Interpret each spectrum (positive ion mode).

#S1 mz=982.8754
982.8724	100	precursor
661.6081	11	C43H81O4+
965.8551	10	C63H113O6+
683.5916	7
633.5798	5	C41H77O4+
685.6068	5
653.5480	5	C43H73O4+
687.6276	4	C45H83O4+
625.5166	3	C41H69O4+
635.6019	2
597.4974	2
601.5132	2
655.5616	2	C43H75O4+
287.2375	1	C20H31O+
681.5745	1	C44H75NO4+•
947.8513	1
709.6056	1	C46H79NO4+•
659.5884	1	C42H77NO4+•
599.4935	1
627.5348	1	C41H71O4+
597.4728	1
315.2688	1	C22H35O+
339.2924	1
631.5594	1
203.1797	1	C15H23+
Lipid: TG 60:5 (C63H112O6, [M+NH4]+). It comes off at 659 s.

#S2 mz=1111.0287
1111.0316	100	precursor
811.7437	22	C53H97NO4+•
813.7668	13	C54H101O4+
601.5139	8
603.5329	7
837.7643	4	C56H101O4+
1093.9940	3
627.5537	3	C38H75O6+
1094.0282	3	C72H135NO5+•
575.5046	2
809.7536	2	C51H101O6+
599.4985	1
815.7841	1	C54H103O4+
985.7554	1
813.8101	1	C55H105O3+
881.7739	1
1093.1239	1
547.4724	1
864.7137	1
854.7238	1
910.7974	1
882.7801	1
829.7286	1
812.7656	1
810.7308	1
788.7469	1
787.7642	1
Composition C72H136NO6+; not identified further. Likely class: Glycerolipids. It comes off at 741 s.

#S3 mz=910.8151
910.8250	100	precursor
625.5165	33	C39H70NaO4+
608.5569	13
609.5629	11	C40H74NaO2+
607.5531	10
653.5445	7	C41H74NaO4+
610.5690	6
627.5346	5	C39H72NaO4+
611.5747	5
636.5886	4
339.2891	3
581.5296	3	C38H70NaO2+
635.5809	3
580.5309	2
893.8006	2	C57H106NaO5+
605.5510	2
637.5925	2
606.5468	2
579.5243	2
582.5390	2
268.2988	2	C18H38N+
589.5503	1
634.5789	1
599.4940	1
593.5507	1
577.5233	1
591.5285	1
653.5799	1
Composition C57H109NNaO5+; not identified further. Another ion of the same compound would help confirm this. It comes off at 656 s.

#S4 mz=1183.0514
1183.0504	100	precursor
883.7711	83	C57H103O6+
601.5171	58
603.5323	40
885.7871	9	C57H105O6+
909.7870	9	C59H105O6+
605.5483	8
865.7612	7	C57H101O5+
599.5022	6
881.7559	5	C57H101O6+
629.5485	5
1166.0231	4	C75H137O8+
627.5326	3
900.7974	3
339.2896	2
575.5007	2
Likely formula C75H136O8 ([M+NH4]+, ion C75H140NO8+). Likely class: Glycerolipids. It comes off at 677 s.

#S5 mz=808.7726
551.5003	100	C35H67O4+
523.4701	11	C33H63O4+
526.4990	5
535.5068	4	C35H67O3+
264.2693	4
240.2715	3
563.4952	3
509.4701	2
262.2542	2
Level 4: C51H98O5 | [M+NH4]+. It comes off at 655 s.

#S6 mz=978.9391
978.9262	100
705.6727	19	C46H89O4+
677.6400	9	C44H85O4+
579.5380	6	C37H71O4+
551.5034	5	C35H67O4+
679.6438	5
733.7058	5	C48H93O4+
961.8154	3
523.4798	3
593.5444	2
719.6844	2
629.5195	2
678.6658	2
369.3490	1	C27H45+
565.5063	1
679.5706	1
681.5706	1
943.8134	1
691.6627	1	C45H87O4+
681.6019	1	C42H81O6+
679.5560	1
631.5691	1
629.5508	1
679.6744	1
678.7071	1
733.6863	1
607.5652	1	C39H75O4+
575.4966	1
Composition C62H124NO6+; not identified further. Likely class: Glycerolipids. It comes off at 714 s.

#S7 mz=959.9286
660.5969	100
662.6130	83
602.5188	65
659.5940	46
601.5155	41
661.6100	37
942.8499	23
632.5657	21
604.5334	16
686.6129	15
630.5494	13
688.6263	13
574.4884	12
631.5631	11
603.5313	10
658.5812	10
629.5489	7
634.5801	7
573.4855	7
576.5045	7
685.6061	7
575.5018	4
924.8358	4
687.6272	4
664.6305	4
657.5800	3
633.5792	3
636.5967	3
Unknown. It comes off at 665 s.

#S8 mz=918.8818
619.5987	100	C41H79O3+
918.8732	65
645.6145	49
647.6306	33	C43H83O3+
901.8505	16
673.6431	15
591.5674	10
621.6105	8
603.5295	7
549.4840	6	C35H65O4+
577.5110	6
575.5007	4
631.5607	4
617.5812	4
589.5514	3	C39H73O3+
633.5755	2
551.4954	2
Tentative: TG O-56:2 (C59H112O5, [M+NH4]+). (ether triacylglycerol). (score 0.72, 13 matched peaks). It comes off at 681 s.

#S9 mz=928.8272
928.8260	100	precursor
629.5477	29	C41H73O4+
601.5134	18
631.5609	16
603.5312	10	C39H71O4+
911.7990	7
627.5262	3	C40H69NO4+•
605.5438	2
628.5325	2	C40H70NO4+
599.4999	2	C39H67O4+
655.5523	1
577.5062	1
893.7758	1
607.5488	1
265.2542	1
339.2902	1
602.5184	1
Composition C59H110NO6+; not identified further. Likely class: Glycerolipids. It comes off at 697 s.

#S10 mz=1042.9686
1042.9686	100	precursor
745.7045	25	C49H93O4+
743.6882	24	C49H91O4+
601.5164	22	C39H69O4+
629.5497	4	C41H73O4+
1025.9465	3	C67H125O6+
715.6577	3	C47H87O4+
717.6744	2	C47H89O4+
771.7178	2	C51H95O4+
573.4803	1
769.7026	1
657.5750	1
575.5027	1
1025.9154	1
603.5334	1
481.4549	1
263.2391	1
1007.9178	1
Ion formula probably C67H128NO6+. It comes off at 710 s.

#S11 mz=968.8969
671.6299	100	C45H83O3+
951.8677	59	C63H115O5+
669.6130	46
619.5991	25	C41H79O3+
603.5299	20
673.6469	19	C45H85O3+
601.5134	18
599.4961	14
697.6501	9	C47H85O3+
662.6185	8
600.5095	7
695.6190	6
88.1156	6
645.6369	6
629.5436	5
641.5737	5
627.5241	5
688.6250	5	C44H82NO4+
661.5992	4
653.5455	4
591.5583	4
681.5939	4
687.6217	4
723.6600	3
685.6042	3
663.6265	3
641.6169	3
622.6186	3
Composition C63H118NO5+; not identified further. Another ion of the same compound would help confirm this. It comes off at 675 s.

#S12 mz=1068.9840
1068.9849	100	precursor
771.7192	19	C51H95O4+
769.7034	15	C51H93O4+
601.5145	11
1051.9579	9	C69H127O6+
599.4976	3
797.7418	2	C53H97O4+
795.7241	2	C53H95O4+
1033.9397	2
627.5353	2	C41H71O4+
1047.9603	1
603.5325	1	C39H71O4+
743.6645	1
575.5032	1
745.7070	1	C49H93O4+
573.4880	1
1052.0140	1
1051.7308	1
715.6432	1
339.2890	1
655.5651	1
575.5225	1
627.5114	1
263.2340	1
Likely formula C69H126O6 ([M+NH4]+, ion C69H130NO6+). Likely class: Glycerolipids. It comes off at 710 s.

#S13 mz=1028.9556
1028.9526	100	precursor
731.6860	25	C48H91O4+
729.6658	24	C47H87NO4+•
601.5140	19
1011.9323	4	C66H123O6+
629.5449	3
703.6489	2
701.6431	2	C46H85O4+
573.4811	2
757.7017	1	C50H93O4+
603.5341	1	C39H71O4+
743.6846	1
615.5380	1
715.6624	1
263.2350	1
727.6511	1
577.5110	1
615.5182	1
755.6935	1
605.5431	1
Composition C66H126NO6+; not identified further. Likely class: Glycerolipids. It comes off at 702 s.

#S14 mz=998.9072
998.9072	100	precursor
701.6417	30	C46H85O4+
599.4999	15	C39H67O4+
981.8775	13	C64H117O6+
699.6206	11	C45H81NO4+•
601.5173	5	C39H69O4+
703.6582	3	C46H87O4+
627.5339	2	C41H71O4+
675.6235	2
603.5287	1
673.6075	1
963.8586	1
671.5950	1
263.2375	1
727.6538	1
Composition C64H120NO6+; not identified further. Likely class: Glycerolipids. It comes off at 672 s.

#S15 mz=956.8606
956.8577	100	precursor
659.5932	18	C43H79O4+
657.5790	15	C43H77O4+
939.8304	14
655.5630	11	C43H75O4+
599.5010	8	C39H67O4+
629.5485	7	C41H73O4+
607.5630	6	C39H75O4+
627.5318	6	C41H71O4+
601.5154	6	C39H69O4+
633.5757	5
631.5607	4
605.5487	4	C39H73O4+
661.6067	3
683.5948	3	C45H79O4+
603.5347	2	C39H71O4+
921.8163	2
315.2677	1	C22H35O+
685.6053	1
575.5052	1
573.4843	1
339.2895	1
341.3031	1
635.5902	1
Composition C61H114NO6+; not identified further. Likely class: Glycerolipids. It comes off at 656 s.

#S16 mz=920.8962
647.6296	100	C43H83O3+
621.6147	89	C41H81O3+
649.6445	37	C43H85O3+
675.6610	25	C45H87O3+
903.8702	19	C59H115O5+
577.5142	17
549.4852	11
88.1134	8
619.5995	5	C41H79O3+
591.5707	5	C39H75O3+
575.5010	5
563.5325	4
623.5021	3
599.4938	3
621.4934	2
647.5020	2
Composition C59H118NO5+; not identified further. Likely class: Glycerolipids. It comes off at 699 s.

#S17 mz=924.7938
924.7949	100	precursor
625.5165	11	C41H69O4+
907.7709	11	C59H103O6+
627.5333	7	C41H71O4+
603.5330	7	C39H71O4+
651.5364	6	C43H71O4+
577.5180	6	C37H69O4+
601.5149	5	C39H69O4+
575.5025	4	C37H67O4+
651.6541	3
650.6526	2
599.5038	2	C39H67O4+
313.2602	1
339.2933	1
653.5363	1
551.4859	1	C38H63O2+
889.7490	1
629.5466	1	C41H73O4+
287.2348	1	C20H31O+
907.8917	1
269.2235	1
579.5206	1
Composition C59H106NO6+; not identified further. Likely class: Glycerolipids. It comes off at 714 s.

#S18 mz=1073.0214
1073.0137	100	precursor
773.7349	26	C51H97O4+
799.7512	11	C53H99O4+
577.5159	8
603.5329	5	C39H71O4+
687.6265	4	C45H83O4+
771.7211	3	C51H95O4+
745.7022	3	C49H93O4+
689.6393	3	C45H85O4+
605.5455	2
659.5955	2	C43H79O4+
631.5630	2	C41H75O4+
717.6696	2
1055.9854	1
801.7684	1
775.7427	1
549.4840	1
661.6162	1
715.6584	1
575.4990	1
Ion formula probably C69H134NO6+. It comes off at 743 s.

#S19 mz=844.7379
844.7337	100	precursor
547.4684	32	C35H63O4+
573.4886	19	C37H65O4+
599.4991	15	C39H67O4+
827.7020	13
545.4528	8	C35H61O4+
549.4840	7	C35H65O4+
571.4705	5	C37H63O4+
601.5157	5	C39H69O4+
575.5031	2	C37H67O4+
809.7276	2
523.4724	1
237.2139	1
809.6927	1
245.2200	1
600.5004	1
842.0515	1
Composition C53H98NO6+; not identified further. Likely class: Glycerolipids. It comes off at 670 s.

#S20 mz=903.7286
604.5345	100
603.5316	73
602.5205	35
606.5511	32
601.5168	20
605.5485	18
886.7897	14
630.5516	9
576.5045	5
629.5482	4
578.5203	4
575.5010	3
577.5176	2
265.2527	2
No annotation. It comes off at 644 s.

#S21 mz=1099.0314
1099.0332	100	precursor
799.7515	21	C53H99O4+
801.7664	14	C53H101O4+
601.5164	8
825.7654	6	C55H101O4+
603.5333	5
575.5029	4
1082.0093	3	C71H133O6+
629.5485	3	C41H73O4+
773.7358	2	C51H97O4+
827.7829	2	C55H103O4+
771.7211	2	C51H95O4+
577.5205	1
797.7375	1	C53H97O4+
853.7885	1
Likely formula C71H132O6 ([M+NH4]+, ion C71H136NO6+). Likely class: Glycerolipids. It comes off at 750 s.

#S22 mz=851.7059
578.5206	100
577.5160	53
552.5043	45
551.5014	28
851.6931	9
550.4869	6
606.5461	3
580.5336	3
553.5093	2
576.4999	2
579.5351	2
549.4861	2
Ion formula probably C53H96NaO6+. It comes off at 703 s.

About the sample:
Source: Homo sapiens
Treatment: vehicle control (untreated)
Method: positive ion mode
Material: white adipose tissue
Title: Metabolomics Workbench ST000675 - GNPS - Effects of rosiglitazone treatment on lipid composition
Accession: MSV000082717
